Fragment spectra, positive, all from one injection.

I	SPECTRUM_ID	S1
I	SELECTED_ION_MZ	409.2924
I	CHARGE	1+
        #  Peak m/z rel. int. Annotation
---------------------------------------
        1   81.0695       353   C6H9+
        2   83.0851       390  C6H11+
        3   87.0435       221
        4   89.0591       398
        5   93.0693       685   C7H9+
        6   95.0849       377  C7H11+
        7  105.0692       312   C8H9+
        8  107.0848      1000  C8H11+
        9  109.1005       307  C8H13+
       10  111.0797       358
       11  119.0847       205  C9H11+
       12  121.0639       214  C8H9O+
       13  121.1004       331  C9H13+
       14  123.1160       180  C9H15+
       15  125.0589       192
       16  131.0846       233 C10H11+
       17  133.0640       154  C9H9O+
       18  133.1002       192 C10H13+
       19  139.1108       193 C9H15O+
       20  145.1003       178 C11H13+
       21  147.0794       265 C10H11O+
       22  147.1158       181 C11H15+
       23  149.0951       604 C10H13O+
       24  157.1003       174 C12H13+
       25  159.1158       158 C12H15+
       26  161.0950       153 C11H13O+
       27  175.1104       156 C12H15O+
       28  391.3009       208
ID: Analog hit: a known compound | CC(=O)OC1C(=O)C(C)=C(CCC(C)CC(=O)O)C2(C)CCCC(C)(C)C12 | [M+H]+ | delta +30.0470 | +C2H6. So [M+H]+ of C24H40O5. The scaffold is a hypothesis. tR 9.8 min.

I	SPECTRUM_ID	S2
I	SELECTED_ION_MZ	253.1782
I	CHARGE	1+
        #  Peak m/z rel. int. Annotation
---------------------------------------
        1   95.0485        32
        2   97.0277        76 C5H5O2+
        3   99.0433        28
        4  109.1004        24
        5  123.0431        77 C7H7O2+
        6  137.0952        23
        7  141.0536       453 C7H9O3+
        8  151.1106        34
        9  179.1054       170 C11H15O2+ loss of C4H10O
       10  197.1157      1000 C11H17O3+ loss of C4H8
       11  253.1773       166 C15H25O3+ (precursor)
ID: C15H25O3+; most likely C15H24O3 as [M+H]+. No structure assigned. tR 9.8 min.
Structure candidates for C15H24O3 [M+H]+, most likely first: 5,7-ditert-butyl-8-oxabicyclo[3.2.1]octane-3,6-dione, CC(C)(C)C1C(=O)C2(C(C)(C)C)CC(=O)CC1O2 0.09; CC(C)(C)CC(=O)C=CC=CC(=O)OC(C)(C)C (in silico) 0.04; not listed 0.87

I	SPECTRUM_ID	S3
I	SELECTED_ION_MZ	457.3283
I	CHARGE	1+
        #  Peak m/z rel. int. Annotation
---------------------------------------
        1   81.0695      1000   C6H9+
        2   83.0851       490  C6H11+
        3   89.0591       387
        4   91.0536       291
        5   93.0693       327   C7H9+
        6   95.0849       737  C7H11+
        7   97.1006       319  C7H13+
        8  105.0691       270   C8H9+
        9  107.0848       568  C8H11+
       10  109.1005       620  C8H13+
       11  119.0847       343  C9H11+
       12  121.1003       407  C9H13+
       13  123.1160       388  C9H15+
       14  131.0847       213 C10H11+
       15  133.0850       255
       16  133.1003       296 C10H13+
       17  135.1158       286 C10H15+
       18  137.1315       324 C10H17+
       19  145.1002       299 C11H13+
       20  147.0794       217 C10H11O+
       21  147.1159       246 C11H15+
       22  157.1002       215 C12H13+
       23  159.1158       279 C12H15+
       24  161.0950       219 C11H13O+
       25  173.0949       293 C12H13O+
       26  267.1729       242
       27  421.3093       287
       28  439.3183       386 C29H43O3+ loss of H2O
ID: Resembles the [M+H]+ spectrum of Ergosterol peroxide (CC(C)C(C)C=CC(C)C1CCC2C1(C)CCC1C23C=CC2(CC(O)CCC12C)OO3, m/z 429.3363); the precursor differs by +CO. Formula C29H44O4, [M+H]+. The formula is firmer than the structure. tR 9.9 min.

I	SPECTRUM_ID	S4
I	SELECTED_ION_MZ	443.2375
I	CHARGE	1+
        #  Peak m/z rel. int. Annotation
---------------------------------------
        1   81.0695        45   C6H9+
        2   83.0851        23  C6H11+
        3   93.0692        23   C7H9+
        4   95.0849        41  C7H11+
        5  105.0691        19   C8H9+
        6  107.0847        33  C8H11+
        7  109.1004        48  C8H13+
        8  119.0846        20  C9H11+
        9  121.1003        25  C9H13+
       10  123.1159        27  C9H15+
       11  133.1002        19 C10H13+
       12  135.1158        18 C10H15+
       13  137.1315        16 C10H17+
       14  145.1002        20 C11H13+
       15  147.1158        18 C11H15+
       16  157.1003        14 C12H13+
       17  159.1157        18 C12H15+
       18  167.1032       145 C8H16NaO2+
       19  169.1187        68 C8H18NaO2+
       20  171.0040        17
       21  171.1155        16 C13H15+
       22  189.0145        68 C8H6NaO4+
       23  315.1182       121 C16H20NaO5+
       24  317.1338       105 C16H22NaO5+
       25  407.2890        16
       26  408.2952        19
       27  425.2990        22
       28  443.2373      1000 C24H36NaO6+ (precursor)
ID: C24H36NaO6+; most likely C24H36O6 as [M+Na]+. No structure assigned. tR 9.9 min.

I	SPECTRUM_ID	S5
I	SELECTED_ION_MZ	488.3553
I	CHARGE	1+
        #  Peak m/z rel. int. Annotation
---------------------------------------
        1   83.0851       129  C6H11+
        2   87.0435       243 C4H7O2+
        3   89.0591      1000
        4   93.0692        68   C7H9+
        5   95.0849        79  C7H11+
        6  103.0747       213 C5H11O2+
        7  107.0848        72  C8H11+
        8  119.0849        70  C9H11+
        9  121.0640       164  C8H9O+
       10  125.1315        91  C9H17+
       11  131.0694       128 C6H11O3+
       12  133.0640       149  C9H9O+
       13  133.0850       910
       14  135.0795       103 C9H11O+
       15  147.0795       276 C10H11O+
       16  147.1003        96 C7H15O3+
       17  149.0953       113 C10H13O+
       18  161.0951       135 C11H13O+
       19  163.1106       103 C11H15O+
       20  165.0900        70 C10H13O2+
       21  175.1106        78 C12H15O+
       22  177.1110       183
       23  189.1263        88 C13H17O+
       24  191.1053        78 C12H15O2+
       25  209.1158       250 C12H17O3+
       26  321.2401       113
       27  383.2405       248
       28  453.3224        69
ID: C26H50NO7+; most likely C26H46O7 as [M+NH4]+. No structure assigned. tR 9.9 min.

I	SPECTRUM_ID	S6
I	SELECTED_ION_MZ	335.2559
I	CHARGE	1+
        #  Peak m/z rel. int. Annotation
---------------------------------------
        1   81.0695       429   C6H9+
        2   85.0643       229  C5H9O+
        3   85.1007       143  C6H13+
        4   89.0591       261
        5   93.0693       275   C7H9+
        6   95.0849       593  C7H11+
        7   99.0798       321 C6H11O+
        8  105.0692       146   C8H9+
        9  107.0848       323  C8H11+
       10  109.0640       148  C7H9O+
       11  109.1004       237  C8H13+
       12  111.0797      1000 C7H11O+
       13  119.0847       333  C9H11+
       14  121.1003       256  C9H13+
       15  123.0796       208 C8H11O+
       16  123.1159       260  C9H15+
       17  133.1003       234 C10H13+
       18  135.0794       270 C9H11O+
       19  137.0951       199 C9H13O+
       20  147.1157       235 C11H15+
       21  151.1107       260 C10H15O+
       22  159.1158       189 C12H15+
       23  161.1314       373 C12H17+
       24  173.1313       136 C13H17+
       25  201.1623       144 C15H21+
       26  241.1935       149 C18H25+ loss of C3H10O3
       27  317.2462       227 C21H33O2+ loss of H2O
       28  335.2569       330 C21H35O3+ (precursor)
ID: The ion is C21H35O3+. tR 9.9 min.

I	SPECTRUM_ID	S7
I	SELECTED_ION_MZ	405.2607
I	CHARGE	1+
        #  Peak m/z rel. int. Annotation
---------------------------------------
        1   81.0695        66   C6H9+
        2   83.0851        45  C6H11+
        3   93.0693        35
        4   95.0849        70  C7H11+
        5  105.0692        28
        6  107.0848        51  C8H11+
        7  109.0641        23
        8  109.1004        58  C8H13+
        9  111.1161       420  C8H15+
       10  119.0846        38
       11  121.1003        49  C9H13+
       12  123.1159        38
       13  129.1264       185 C8H17O+
       14  133.1001        30
       15  135.1157        33
       16  145.1002        28
       17  147.1156        25
       18  149.0223      1000 C8H5O3+
       19  157.1003        31
       20  159.1157        29
       21  167.0327       183 C8H7O4+
       22  171.1160        25
       23  173.1310        24
       24  183.1158        22
       25  209.1312        20
       26  364.1790        28
       27  405.2604       566 C24H37O5+ (precursor)
ID: The ion is C24H37O5+. tR 10.0 min.

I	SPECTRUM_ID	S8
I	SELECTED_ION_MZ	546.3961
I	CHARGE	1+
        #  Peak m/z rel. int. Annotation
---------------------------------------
        1   85.1007        21
        2   87.0435        79 C4H7O2+
        3   89.0591      1000
        4  107.0695        27
        5  121.0638        30
        6  131.0693        31
        7  133.0849       872
        8  147.0793        39
        9  177.1108       220
       10  221.1363        21
       11  247.2039        33
       12  253.1417        25
       13  273.2193        25
       14  448.1906        51
ID: C29H56NO8+; most likely C29H52O8 as [M+NH4]+. No structure assigned. Likely class: Benzene and substituted derivatives. tR 10.0 min.
Structure candidates for C29H52O8 [M+NH4]+, most likely first: CCCCCCC(C)(C)c1ccc(OCCOCCOCCOCCOCCOCCOCCO)cc1 0.31; CCCCCCCCCc1ccc(OCCOCCOCCOCCOCCOCCOCCO)cc1 0.23; not listed 0.46

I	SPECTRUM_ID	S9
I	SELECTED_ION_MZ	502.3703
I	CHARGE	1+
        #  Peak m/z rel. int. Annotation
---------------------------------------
        1   85.1007        47  C6H13+
        2   87.0435        57 C4H7O2+
        3   89.0591      1000
        4  107.0695        21
        5  121.0639        61  C8H9O+
        6  131.0694        21
        7  133.0849       942
        8  147.0794        79 C10H11O+
        9  177.1109       217
       10  209.1157       112 C12H17O3+
       11  221.1362        22
       12  247.2040        62 C17H27O+
       13  253.1416        42 C14H21O4+
       14  273.2193        32
       15  297.1674        21
       16  335.2557        60
       17  379.2818        26
ID: The ion is C27H52NO7+. tR 10.1 min.

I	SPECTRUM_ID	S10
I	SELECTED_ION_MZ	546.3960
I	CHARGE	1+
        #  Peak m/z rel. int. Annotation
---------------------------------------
        1   85.1007        63  C6H13+
        2   87.0435        54 C4H7O2+
        3   89.0591      1000
        4  121.0638        27
        5  131.0694        24
        6  133.0850       888
        7  147.0794        53 C10H11O+
        8  177.1109       224
        9  209.1158        88 C12H17O3+
       10  221.1368        33
       11  247.2041        26
       12  253.1418        46 C14H21O4+
       13  297.1677        22
       14  335.2558        36
       15  379.2817        24
ID: C29H56NO8+; most likely C29H52O8 as [M+NH4]+. No structure assigned. tR 10.1 min.
Structure candidates for C29H52O8 [M+NH4]+, most likely first: CCCCCCC(C)(C)c1ccc(OCCOCCOCCOCCOCCOCCOCCO)cc1 0.31; CCCCCCCCCc1ccc(OCCOCCOCCOCCOCCOCCOCCO)cc1 0.23; not listed 0.46

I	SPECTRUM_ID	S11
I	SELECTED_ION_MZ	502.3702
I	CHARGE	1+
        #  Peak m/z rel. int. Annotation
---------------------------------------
        1   85.1007       172  C6H13+
        2   87.0436        45 C4H7O2+
        3   89.0592      1000
        4  121.0639        77  C8H9O+
        5  127.1472        20
        6  133.0850       906
        7  147.0794       159 C10H11O+
        8  149.0952        33
        9  163.1108        51 C11H15O+
       10  177.1110       210
       11  191.1053        24
       12  209.1159       432 C12H17O3+
       13  247.2041        26
       14  253.1419        73 C14H21O4+
       15  273.2194        25
       16  291.2297        40
       17  297.1680        29
       18  335.2559       162
       19  379.2822        33
ID: C27H52NO7+; most likely C27H48O7 as [M+NH4]+. No structure assigned. tR 10.2 min.
Structure candidates for C27H48O7 [M+NH4]+, most likely first: CCCCCCC(C)(C)c1ccc(OCCOCCOCCOCCOCCOCCO)cc1 0.19; CCCCCCCCCc1ccc(OCCOCCOCCOCCOCCOCCO)cc1 0.11; not listed 0.70

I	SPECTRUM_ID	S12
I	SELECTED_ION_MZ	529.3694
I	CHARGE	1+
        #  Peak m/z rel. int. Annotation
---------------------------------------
        1   85.1007       218  C6H13+
        2   87.0435        95 C4H7O2+
        3   89.0592      1000
        4  107.0695        21
        5  119.0847        20
        6  121.0639        97  C8H9O+
        7  127.1473        22
        8  130.0853        24
        9  131.0695        29
       10  133.0850       755
       11  147.0794       141 C10H11O+
       12  149.0951        43 C10H13O+
       13  163.1107        43 C11H15O+
       14  165.0899        48 C10H13O2+
       15  177.1110       150
       16  191.1052        21
       17  209.1158       270 C12H17O3+
       18  247.2040        53 C17H27O+
       19  273.2196        27
       20  291.2299       147 C19H31O2+
       21  335.2560        49 C21H35O3+
ID: C29H53O8+; most likely C29H52O8 as [M+H]+. No structure assigned. tR 10.2 min.
Structure candidates for C29H52O8 [M+H]+, most likely first: CCCCCCCCCc1ccc(OCCOCCOCCOCCOCCOCCOCCO)cc1 0.11; CCCCCCC(C)(C)c1ccc(OCCOCCOCCOCCOCCOCCOCCO)cc1 0.07; not listed 0.82

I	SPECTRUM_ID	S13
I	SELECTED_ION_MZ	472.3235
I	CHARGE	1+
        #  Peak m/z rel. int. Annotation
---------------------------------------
        1   85.1007       100  C6H13+
        2   87.0435        27
        3   89.0591        38
        4  103.0383      1000 C4H7O3+
        5  121.0639        47  C8H9O+
        6  133.0849        20
        7  147.0642       211 C6H11O4+
        8  147.0792        93 C10H11O+
        9  165.0898        27
       10  209.1158        63 C12H17O3+
       11  223.0950       106 C12H15O4+
       12  267.1209        41
       13  291.2299        73 C19H31O2+
       14  335.2558        27
ID: C25H46NO7+; most likely C25H42O7 as [M+NH4]+. No structure assigned. tR 10.2 min.

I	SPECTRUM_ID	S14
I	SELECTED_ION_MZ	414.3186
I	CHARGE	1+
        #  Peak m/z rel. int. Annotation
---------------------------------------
        1   85.1007       397  C6H13+
        2   87.0435        59 C4H7O2+
        3   89.0591       135
        4   95.0849        21
        5  119.0483        35
        6  119.0847        33
        7  121.0639       167  C8H9O+
        8  127.1472        37
        9  133.0850        71
       10  135.0795        28
       11  147.0794       319 C10H11O+
       12  149.0951        63 C10H13O+
       13  163.0744        30
       14  163.1107       104 C11H15O+
       15  165.0899        74 C10H13O2+
       16  191.1053        59 C12H15O2+
       17  209.1158      1000 C12H17O3+
       18  247.2041        39
       19  273.2196        25
       20  291.2299       178
       21  335.2559       330 C21H35O3+ loss of C2H9NO2
ID: C23H44NO5+; most likely C23H40O5 as [M+NH4]+. No structure assigned. tR 10.2 min.

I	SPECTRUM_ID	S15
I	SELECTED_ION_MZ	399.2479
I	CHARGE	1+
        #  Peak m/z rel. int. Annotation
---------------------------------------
        1   83.0851       256  C6H11+
        2   98.9835       174  H4O4P+
        3  101.0954       405 C6H13O+
        4  124.9990        65 C2H6O4P+
        5  143.0094       168 C2H8O5P+
        6  199.0716      1000 C6H16O5P+
        7  225.0872        24 C8H18O5P+
        8  243.0976        32 C8H20O6P+
        9  299.1598       380 C12H28O6P+
       10  399.2478        81 C18H40O7P+ (precursor)
ID: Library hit: Tri(butoxyethyl)phosphate; C18H39O7P; [M+H]+; CCCCOCCOP(=O)(OCCOCCCC)OCCOCCCC. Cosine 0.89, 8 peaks. tR 10.3 min.

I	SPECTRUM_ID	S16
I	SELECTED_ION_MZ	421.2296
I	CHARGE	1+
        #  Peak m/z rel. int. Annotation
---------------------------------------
        1  120.9652         7
        2  141.0875        19 C6H14NaO2+
        3  146.9807       352 C2H5NaO4P+
        4  203.0428        69 C6H13NaO4P+
        5  221.0535       123 C6H15NaO5P+
        6  321.1415       321 C12H27NaO6P+
        7  421.2297      1000 C18H39NaO7P+ (precursor)
ID: The ion is C18H39NaO7P+. Likely class: Organic phosphoric acids and derivatives. tR 10.3 min.

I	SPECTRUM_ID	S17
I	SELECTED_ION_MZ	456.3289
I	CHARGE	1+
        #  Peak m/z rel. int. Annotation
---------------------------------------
        1   83.0851       764  C6H11+
        2   87.0435       218 C4H7O2+
        3   89.0591      1000
        4  119.0847        61  C9H11+
        5  121.0639       250  C8H9O+
        6  125.1316       904  C9H17+
        7  131.0694        77 C6H11O3+
        8  133.0639       196  C9H9O+
        9  133.0850       708
       10  147.0794       253 C10H11O+
       11  149.0951        92 C10H13O+
       12  161.0950       198 C11H13O+
       13  165.0899       151 C10H13O2+
       14  175.1106       109 C12H15O+
       15  177.1110        88
       16  191.1053        69 C12H15O2+
       17  193.1211        72 C12H17O2+
       18  205.1210        77 C13H17O2+
       19  209.1156        78 C12H17O3+
       20  245.1883       244 C17H25O+
       21  255.1574        65 C14H23O4+
       22  289.2142       227
       23  315.1780       489 C16H27O6+
       24  341.1938        66 C18H29O6+
       25  355.2092        79 C19H31O6+
       26  369.2250        62 C20H33O6+ loss of C5H13N
       27  383.2402        76 C21H35O6+ loss of C4H11N
       28  439.3022       218 C25H43O6+ loss of NH3
ID: C25H46NO6+; most likely C25H42O6 as [M+NH4]+. No structure assigned. tR 10.4 min.

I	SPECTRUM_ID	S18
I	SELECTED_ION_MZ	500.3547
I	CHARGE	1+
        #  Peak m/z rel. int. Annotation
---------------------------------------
        1   83.0851       513  C6H11+
        2   87.0436       405 C4H7O2+
        3   89.0592      1000
        4  103.0383       186 C4H7O3+
        5  119.0846        45  C9H11+
        6  121.0640       268  C8H9O+
        7  125.1317       431  C9H17+
        8  131.0694       170 C6H11O3+
        9  133.0639       123  C9H9O+
       10  133.0850       631
       11  135.0794        72 C9H11O+
       12  147.0795       223 C10H11O+
       13  149.0951        66 C10H13O+
       14  161.0950       137 C11H13O+
       15  165.0899       186 C10H13O2+
       16  175.0953        49 C8H15O4+
       17  175.1107        98 C12H15O+
       18  177.1110       154
       19  189.1259        43 C13H17O+
       20  191.1055        69 C12H15O2+
       21  205.1210        49 C13H17O2+
       22  209.1158        70 C12H17O3+
       23  219.1375        46 C14H19O2+
       24  245.1884       251 C17H25O+
       25  289.2143       338
       26  333.2408        46
       27  359.2041       278 C18H31O7+
       28  483.3284       175 C27H47O7+ loss of NH3
ID: C27H50NO7+; most likely C27H46O7 as [M+NH4]+. No structure assigned. Likely class: Benzene and substituted derivatives. tR 10.4 min.

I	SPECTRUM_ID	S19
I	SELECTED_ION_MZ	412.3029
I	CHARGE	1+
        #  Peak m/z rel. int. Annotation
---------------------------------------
        1   83.0851       794  C6H11+
        2   87.0435       220 C4H7O2+
        3   89.0591       796
        4  121.0639       284  C8H9O+
        5  125.1316      1000  C9H17+
        6  131.0694        45 C6H11O3+
        7  133.0639       182  C9H9O+
        8  133.0850       261
        9  135.0794        66 C9H11O+
       10  147.0794       220 C10H11O+
       11  149.0951       102 C10H13O+
       12  161.0950       198 C11H13O+
       13  163.1106        83 C11H15O+
       14  165.0899       130 C10H13O2+
       15  175.1105       102 C12H15O+
       16  177.1110       113
       17  191.1053        80 C12H15O2+
       18  205.1210        89 C13H17O2+
       19  209.1157        47 C12H17O3+
       20  219.1365        49 C14H19O2+
       21  245.1884        80
       22  271.1522       507 C14H23O5+
       23  289.2142        81
       24  297.1677       110 C16H25O5+
       25  311.1830       133 C17H27O5+
       26  325.1988        86 C18H29O5+ loss of C5H13N
       27  339.2144        86 C19H31O5+ loss of C4H11N
       28  395.2763        87 C23H39O5+ loss of NH3
ID: The ion is C23H42NO5+. tR 10.4 min.

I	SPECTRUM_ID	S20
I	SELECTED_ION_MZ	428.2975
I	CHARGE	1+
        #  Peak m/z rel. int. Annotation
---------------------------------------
        1   87.0435      1000 C4H7O2+
        2   89.0590        59
        3   91.0535        23
        4   93.0692        40
        5  103.0382       469 C4H7O3+
        6  105.0691        30
        7  107.0847        27
        8  109.0640        45  C7H9O+
        9  121.0639       289  C8H9O+
       10  133.0638       198  C9H9O+
       11  135.0794       342 C9H11O+
       12  147.0641        21
       13  147.0793        28
       14  149.0951       120 C10H13O+
       15  153.0899       264 C9H13O2+
       16  159.0794       126 C11H11O+
       17  161.0950       149 C11H13O+
       18  165.0898       223 C10H13O2+
       19  175.1105        22
       20  177.0897       103 C11H13O2+
       21  179.1053       128 C11H15O2+
       22  183.1002        80 C10H15O3+
       23  193.1208        21
       24  221.1158       588 C13H17O3+
       25  239.1261       229 C13H19O4+
       26  247.2039        23
       27  285.1313       480 C14H21O6+
       28  291.2297        21
ID: The ion is C23H42NO6+. tR 10.5 min.

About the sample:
Source given for the study: environmental samples
Acquired on: Q Exactive
Study design: Non-targeted metabolomics of solid-phase extracted dissolved organic matter from seawater and sea spray aerosol produced in a marine aerosol reactor tank during induced phytoplankton blooms. Samples come from several bloom stages and blanks.
Preparation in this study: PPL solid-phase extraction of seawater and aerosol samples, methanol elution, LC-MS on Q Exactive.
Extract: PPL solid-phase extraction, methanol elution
Time: bloom 3
Data set: IIN - MART2018 Sea Spray Aerosol
